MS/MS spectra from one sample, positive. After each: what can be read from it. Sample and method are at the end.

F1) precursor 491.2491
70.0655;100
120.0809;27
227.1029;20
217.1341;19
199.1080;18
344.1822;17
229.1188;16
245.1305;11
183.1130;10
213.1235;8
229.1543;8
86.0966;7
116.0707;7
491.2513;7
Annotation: Main product ions: 227.1029 C10H15N2O4+, 120.0809 C8H10N+, 70.0655 C4H8N+. C24H35N4O7+; most likely C24H34N4O7 as [M+H]+. No structure assigned. Eluted at 5.4 min.
Candidates for C24H34N4O7 [M+H]+, with the chance of each: CC(C)C(NC(=O)C(CCC(=O)O)NC(=O)C1CCCN1C(=O)C(N)Cc1ccccc1)C(=O)O (in silico), p=0.23; something else, p=0.77

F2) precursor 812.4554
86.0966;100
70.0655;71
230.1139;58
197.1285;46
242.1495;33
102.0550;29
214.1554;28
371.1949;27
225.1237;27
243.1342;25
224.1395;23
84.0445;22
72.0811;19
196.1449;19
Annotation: C36H62N9O12+; most likely C36H61N9O12 as [M+H]+. No structure assigned. Eluted at 5.5 min.

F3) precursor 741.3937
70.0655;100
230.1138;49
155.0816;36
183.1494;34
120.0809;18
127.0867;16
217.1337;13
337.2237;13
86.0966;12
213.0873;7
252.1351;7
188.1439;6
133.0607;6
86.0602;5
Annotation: Main product ions: 230.1138 C9H16N3O4+, 183.1494 C10H19N2O+, 155.0816 C7H11N2O2+, 127.0867 C6H11N2O+, 120.0809 C8H10N+, 70.0655 C4H8N+. Composition C36H53N8O9+; not identified further. Eluted at 5.5 min.

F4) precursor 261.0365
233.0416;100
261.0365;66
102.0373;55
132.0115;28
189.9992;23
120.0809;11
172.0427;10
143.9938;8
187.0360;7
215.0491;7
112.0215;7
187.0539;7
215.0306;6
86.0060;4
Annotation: Fragment formulas: 233.0416 C8H13N2O2S2+, 189.9992 C6H8NO2S2+, 132.0115 C4H6NO2S+, 102.0373 C4H8NS+. Tentative composition C9H13N2O3S2+. Class: Carboxylic acids and derivatives. Eluted at 5.6 min.

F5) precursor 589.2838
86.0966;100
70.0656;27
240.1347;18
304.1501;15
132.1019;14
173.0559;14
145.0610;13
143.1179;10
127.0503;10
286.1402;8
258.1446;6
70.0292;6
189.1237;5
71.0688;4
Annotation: Composition C24H41N6O11+; not identified further. Eluted at 5.7 min.

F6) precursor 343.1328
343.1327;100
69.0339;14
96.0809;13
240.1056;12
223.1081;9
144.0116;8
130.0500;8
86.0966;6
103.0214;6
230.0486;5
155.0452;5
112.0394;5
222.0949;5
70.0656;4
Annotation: Tentative composition C15H23N2O5S+. Class: Carboxylic acids and derivatives. Eluted at 6.0 min.

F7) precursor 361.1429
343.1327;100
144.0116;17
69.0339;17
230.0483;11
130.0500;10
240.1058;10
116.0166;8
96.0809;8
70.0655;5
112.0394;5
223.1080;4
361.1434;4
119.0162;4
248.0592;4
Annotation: C15H25N2O6S+; most likely C15H24N2O6S as [M+H]+. No structure assigned. Class: Carboxylic acids and derivatives. Eluted at 6.0 min.

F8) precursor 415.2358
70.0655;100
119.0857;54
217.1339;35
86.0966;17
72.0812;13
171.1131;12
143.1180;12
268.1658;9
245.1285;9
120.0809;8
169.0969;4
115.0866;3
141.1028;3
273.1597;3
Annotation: Assigned ions: 119.0857 C9H11+, 70.0655 C4H8N+. C22H31N4O4+; most likely C22H30N4O4 as [M+H]+. No structure assigned. Class: Carboxylic acids and derivatives. Eluted at 6.1 min.
Candidates for C22H30N4O4 [M+H]+, with the chance of each: CC1NC(=O)C(C(C)C)NC(=O)C(Cc2ccccc2)NC(=O)C2CCCN2C1=O (in silico), p=0.06; CC1NC(=O)C2CCCN2C(=O)C(Cc2ccccc2)NC(=O)C(C(C)C)NC1=O (in silico), p=0.06; something else, p=0.88

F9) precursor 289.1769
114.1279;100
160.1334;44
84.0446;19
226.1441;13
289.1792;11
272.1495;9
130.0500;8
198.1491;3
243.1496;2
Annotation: Assigned ions: 272.1495 C13H22NO5+, 226.1441 C12H20NO3+, 160.1334 C8H18NO2+, 130.0500 C5H8NO3+, 114.1279 C7H16N+, 84.0446 C4H6NO+. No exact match. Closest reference: gamma-Glutamylleucine, CC(C)CC(N=C(O)CCC(N)C(=O)O)C(=O)O ([M+H]+ 261.1445), shifted by +28.0313 (+C2H4). Likely C13H24N2O5, observed as [M+H]+. Eluted at 6.2 min.

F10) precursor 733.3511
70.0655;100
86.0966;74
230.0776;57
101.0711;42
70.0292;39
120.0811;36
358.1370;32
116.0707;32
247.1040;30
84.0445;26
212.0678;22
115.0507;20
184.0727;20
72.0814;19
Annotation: Fragments: 86.0966 C5H12N+, 70.0655 C4H8N+. C33H49N8O11+; most likely C33H48N8O11 as [M+H]+. No structure assigned. Class: Polypeptides. Eluted at 6.3 min.

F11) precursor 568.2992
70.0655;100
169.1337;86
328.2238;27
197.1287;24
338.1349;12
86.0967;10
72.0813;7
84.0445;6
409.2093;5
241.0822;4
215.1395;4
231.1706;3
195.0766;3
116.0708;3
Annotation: C26H42N5O9+; most likely C26H41N5O9 as [M+H]+. No structure assigned. Class: Polypeptides. Eluted at 6.3 min.
Candidates for C26H41N5O9 [M+H]+, with the chance of each: CC(C)CC(NC(=O)C(NC(=O)C1CCCN1C(=O)C(CCC(=O)O)NC(=O)C1CCC(=O)N1)C(C)C)C(=O)O (in silico), p=0.12; something else, p=0.88

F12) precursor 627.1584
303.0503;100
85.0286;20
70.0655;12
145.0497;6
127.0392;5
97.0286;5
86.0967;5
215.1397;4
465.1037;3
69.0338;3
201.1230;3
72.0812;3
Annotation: Fragment formulas: 303.0503 C15H11O7+, 145.0497 C6H9O4+, 85.0286 C4H5O2+. Level 2: C27H30O17 | [M+H]+ | O=c1c(OC2OC(CO)C(OC3OC(CO)C(O)C(O)C3O)C(O)C2O)c(-c2ccc(O)c(O)c2)oc2cc(O)cc(O)c12 The isomer Quercetin 3-O-sophoroside (O=c1c(OC2OC(CO)C(O)C(O)C2OC2OC(CO)C(O)C(O)C2O)c(-c2ccc(O)c(O)c2)oc2cc(O)cc(O)c12) fits about as well. Class: Phenylpropanoids and polyketides > Flavonoids. Eluted at 6.5 min.

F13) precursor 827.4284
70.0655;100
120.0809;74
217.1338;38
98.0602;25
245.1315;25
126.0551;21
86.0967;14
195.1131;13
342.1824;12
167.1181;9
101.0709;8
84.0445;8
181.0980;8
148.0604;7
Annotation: C40H59N8O11+; most likely C40H58N8O11 as [M+H]+. No structure assigned. Eluted at 6.5 min.

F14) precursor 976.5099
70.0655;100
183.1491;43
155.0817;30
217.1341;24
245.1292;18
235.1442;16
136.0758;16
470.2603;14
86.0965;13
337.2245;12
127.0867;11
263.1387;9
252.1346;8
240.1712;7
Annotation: C49H70N9O12+; most likely C49H69N9O12 as [M+H]+. No structure assigned. Class: Carboxylic acids and derivatives. Eluted at 6.6 min.
Candidates for C49H69N9O12 [M+H]+, with the chance of each: CCC(C)C(NC(=O)C1CCCN1C(=O)CNC(=O)C1CCCN1C(=O)C(Cc1ccccc1)NC(=O)C1CCCN1C(=O)C(NC(=O)C(N)Cc1ccc(O)cc1)C(C)C)C(=O)NC(CO)C(=O)O (in silico), p=0.11; something else, p=0.89

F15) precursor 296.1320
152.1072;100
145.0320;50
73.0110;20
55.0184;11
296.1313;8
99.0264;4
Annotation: Assigned ions: 152.1072 C9H14NO+, 145.0320 C6H9O2S+. Tentative composition C15H22NO3S+. Eluted at 6.7 min.

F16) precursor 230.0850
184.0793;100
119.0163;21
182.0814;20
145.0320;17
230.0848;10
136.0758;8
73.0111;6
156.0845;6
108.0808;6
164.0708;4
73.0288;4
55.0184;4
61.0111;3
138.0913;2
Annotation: Composition C10H16NO3S+; not identified further. Eluted at 6.7 min.

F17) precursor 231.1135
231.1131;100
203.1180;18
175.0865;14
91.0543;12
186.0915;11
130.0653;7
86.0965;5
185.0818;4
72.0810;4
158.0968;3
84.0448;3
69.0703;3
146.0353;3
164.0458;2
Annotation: Fragments: 203.1180 C12H15N2O+, 175.0865 C10H11N2O+. Composition C13H15N2O2+; not identified further. Class: Carboxylic acids and derivatives. Eluted at 6.8 min.
Candidates, with the chance of each: O=C1NC2CCC(=O)N2C1Cc1ccccc1 as [M+H]+, p=0.06; 3-benzyl-6-(2-hydroxyethyl)piperazine-2,5-dione, O=C1NC(Cc2ccccc2)C(=O)NC1CCO as [M+H-H2O]+, p=0.04; something else, p=0.90

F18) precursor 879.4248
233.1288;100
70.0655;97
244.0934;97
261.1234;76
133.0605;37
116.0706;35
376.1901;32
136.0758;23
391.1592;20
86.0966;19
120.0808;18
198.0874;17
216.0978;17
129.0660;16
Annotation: Peaks explained: 244.0934 C9H14N3O5+, 233.1288 C13H17N2O2+, 70.0655 C4H8N+. C43H59N8O12+; most likely C43H58N8O12 as [M+H]+. No structure assigned. Eluted at 7.0 min.

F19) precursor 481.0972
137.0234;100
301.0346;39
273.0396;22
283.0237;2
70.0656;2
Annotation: C21H21O13+; most likely C21H20O13 as [M+H]+. No structure assigned. Eluted at 7.1 min.

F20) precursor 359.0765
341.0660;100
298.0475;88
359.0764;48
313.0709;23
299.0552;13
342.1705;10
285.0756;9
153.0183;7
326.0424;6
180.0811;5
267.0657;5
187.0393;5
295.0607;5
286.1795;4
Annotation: C18H15O8+; most likely C18H14O8 as [M+H]+. No structure assigned. Eluted at 7.1 min.

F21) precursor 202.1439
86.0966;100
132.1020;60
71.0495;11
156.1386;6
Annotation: Main product ions: 156.1386 C9H18NO+, 132.1020 C6H14NO2+, 86.0966 C5H12N+, 71.0495 C4H7O+. C10H20NO3+; most likely C10H19NO3 as [M+H]+. No structure assigned. Class: Carboxylic acids and derivatives. Eluted at 7.2 min.

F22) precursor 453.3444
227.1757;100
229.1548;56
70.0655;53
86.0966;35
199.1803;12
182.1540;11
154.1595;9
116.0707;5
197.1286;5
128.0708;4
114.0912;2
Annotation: Composition C24H45N4O4+; not identified further. Class: Carboxylic acids and derivatives. Eluted at 7.3 min.

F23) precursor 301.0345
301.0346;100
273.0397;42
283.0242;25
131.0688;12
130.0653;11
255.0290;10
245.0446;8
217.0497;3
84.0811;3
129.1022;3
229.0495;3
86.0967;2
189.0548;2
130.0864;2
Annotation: Composition C15H9O7+; not identified further. Eluted at 7.4 min.

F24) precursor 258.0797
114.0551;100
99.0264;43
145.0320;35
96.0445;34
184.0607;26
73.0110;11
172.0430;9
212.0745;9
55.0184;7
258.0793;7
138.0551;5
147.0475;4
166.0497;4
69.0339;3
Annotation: Tentative composition C11H16NO4S+. Class: Carboxylic acids and derivatives. Eluted at 7.4 min.

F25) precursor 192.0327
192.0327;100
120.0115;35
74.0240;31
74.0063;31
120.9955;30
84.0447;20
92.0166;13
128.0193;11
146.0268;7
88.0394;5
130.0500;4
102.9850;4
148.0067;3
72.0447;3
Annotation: Composition C6H10NO4S+; not identified further. Class: Carboxylic acids and derivatives. Eluted at 7.5 min.

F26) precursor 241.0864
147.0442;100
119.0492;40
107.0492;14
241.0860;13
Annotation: Composition C15H13O3+; not identified further. Eluted at 7.6 min.

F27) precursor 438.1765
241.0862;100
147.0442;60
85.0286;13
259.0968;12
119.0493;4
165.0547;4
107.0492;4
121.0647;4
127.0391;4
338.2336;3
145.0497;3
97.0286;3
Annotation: Peaks explained: 241.0862 C15H13O3+, 147.0442 C9H7O2+, 85.0286 C4H5O2+. C21H28NO9+; most likely C21H24O9 as [M+NH4]+. No structure assigned. Class: Stilbenes. Eluted at 7.6 min.

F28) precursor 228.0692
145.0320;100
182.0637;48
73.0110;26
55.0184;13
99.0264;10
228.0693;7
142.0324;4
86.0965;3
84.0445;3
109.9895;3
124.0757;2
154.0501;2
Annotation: Composition C10H14NO3S+; not identified further. Class: Carboxylic acids and derivatives. Eluted at 7.6 min.
Candidates for C10H13NO3S [M+H]+, with the chance of each: C=CCSCC(NC(=O)C#CC)C(=O)O (in silico), p=0.13; something else, p=0.87

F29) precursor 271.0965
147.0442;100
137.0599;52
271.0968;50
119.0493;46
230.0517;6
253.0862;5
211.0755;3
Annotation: Peaks explained: 253.0862 C16H13O3+, 147.0442 C9H7O2+, 137.0599 C8H9O2+, 119.0493 C8H7O+. Composition C16H15O4+; not identified further. Eluted at 7.6 min.

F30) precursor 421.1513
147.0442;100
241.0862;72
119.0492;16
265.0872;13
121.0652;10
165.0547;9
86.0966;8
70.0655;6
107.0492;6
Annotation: C21H25O9+; most likely C21H24O9 as [M+H]+. No structure assigned. Eluted at 7.6 min.

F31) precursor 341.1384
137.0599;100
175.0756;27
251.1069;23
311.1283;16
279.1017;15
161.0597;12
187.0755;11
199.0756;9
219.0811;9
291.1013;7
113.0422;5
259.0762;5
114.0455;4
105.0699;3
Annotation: Composition C20H21O5+; not identified further. Eluted at 7.6 min.

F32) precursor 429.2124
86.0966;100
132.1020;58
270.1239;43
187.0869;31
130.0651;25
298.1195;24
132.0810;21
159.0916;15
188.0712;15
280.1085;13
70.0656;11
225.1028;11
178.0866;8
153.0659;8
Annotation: C22H29N4O5+; most likely C22H28N4O5 as [M+H]+. No structure assigned. Eluted at 7.8 min.
Candidates for C22H28N4O5 [M+H]+, with the chance of each: CC(C)CC(NC(=O)C(Cc1c[nH]c2ccccc12)NC(=O)C1CCC(=O)N1)C(=O)O (in silico), p=0.08; CCC(C)C(NC(=O)C(Cc1c[nH]c2ccccc12)NC(=O)C1CCC(=O)N1)C(=O)O (in silico), p=0.06; something else, p=0.86

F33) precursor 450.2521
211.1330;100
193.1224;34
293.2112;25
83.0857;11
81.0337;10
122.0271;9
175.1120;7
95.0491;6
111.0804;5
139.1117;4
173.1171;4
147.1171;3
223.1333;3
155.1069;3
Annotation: Composition C21H40NO7S+; not identified further. Eluted at 7.8 min.

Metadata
Source: Bacteroides thetaiotaomicron
Mass spectrometer: Q Exactive
This injection: treatment: Onions extract; strain: VPI-5482; time: 72 h; medium: PSB; extract: C18 SPE, methanol-water (1:1); method: C18 reverse phase, positive mode, Q Exactive
Project: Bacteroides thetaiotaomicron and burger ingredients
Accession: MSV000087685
